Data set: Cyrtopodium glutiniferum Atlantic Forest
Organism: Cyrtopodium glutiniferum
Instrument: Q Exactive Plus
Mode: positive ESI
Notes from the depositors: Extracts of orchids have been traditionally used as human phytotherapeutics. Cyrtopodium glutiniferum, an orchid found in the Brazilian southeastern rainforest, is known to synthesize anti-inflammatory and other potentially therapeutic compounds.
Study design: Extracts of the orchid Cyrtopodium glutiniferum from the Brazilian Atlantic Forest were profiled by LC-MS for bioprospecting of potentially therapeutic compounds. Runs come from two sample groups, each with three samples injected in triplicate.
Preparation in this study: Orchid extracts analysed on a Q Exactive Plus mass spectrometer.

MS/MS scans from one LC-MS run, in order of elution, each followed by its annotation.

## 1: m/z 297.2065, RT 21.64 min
strong (>30%): 69.071 [C5H9+] 81.071 [C6H9+] 95.086 [C7H11+] 251.201 [C16H27O2+ (loss of CH2O2)] 279.197 [C17H27O3+ (loss of H2O)] 279.232 297.207 [C17H29O4+ precursor]
medium (5-30%): 67.055 [C5H7+] 83.086 [C6H11+] 93.071 [C7H9+] 107.086 [C8H11+] 109.102 [C8H13+] 111.045 [C6H7O2+] 121.102 [C9H13+] 125.060 [C7H9O2+] 135.117 [C10H15+] 233.191 [C16H25O+ (loss of CH2O2 + H2O)] 280.200
Interpretation: Composition C17H29O4+; not identified further. (p = 0.99)

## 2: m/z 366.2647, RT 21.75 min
strong (>30%): 81.071 [C6H9+] 90.056 [C3H8NO2+] 93.071 [C7H9+] 366.267 [C21H36NO4+ precursor]
medium (5-30%): 67.055 [C5H7+] 79.055 [C6H7+] 95.086 [C7H11+] 105.070 [C8H9+] 107.086 [C8H11+] 109.102 [C8H13+] 119.086 [C9H11+] 121.102 [C9H13+] 133.102 [C10H13+] 135.118 [C10H15+] 145.101 [C11H13+] 277.217 320.260 348.254
Interpretation: Level 3: related to FA 18:3 amide of alanine, with +O (+15.9949 Da). Formula C21H35NO4, [M+H]+. Most simply an extra oxygen (hydroxylated or oxidized form), position undetermined. The formula is firmer than the structure.

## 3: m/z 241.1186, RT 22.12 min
strong (>30%): 81.034 [C5H5O+] 96.081 [C6H10N+] 223.109 [C11H15N2O3+ (loss of H2O)] 241.120 [C11H17N2O4+ precursor]
medium (5-30%): 69.071 [C5H9+] 81.071 [C6H9+] 85.065 [C5H9O+] 93.037 95.086 [C7H11+] 110.060 [C6H8NO+] 121.077 [C7H9N2+] 126.055 [C6H8NO2+] 135.055 [C7H7N2O+] 163.087 [C9H11N2O+ (loss of C2H6O3)] 177.103 [C10H13N2O+ (loss of CH2O2 + H2O)] 196.098 [C10H14NO3+ (loss of CH3NO)] 205.097 224.092 [C11H14NO4+ (loss of NH3)]
Interpretation: Composition C11H17N2O4+; not identified further. (p = 0.98)
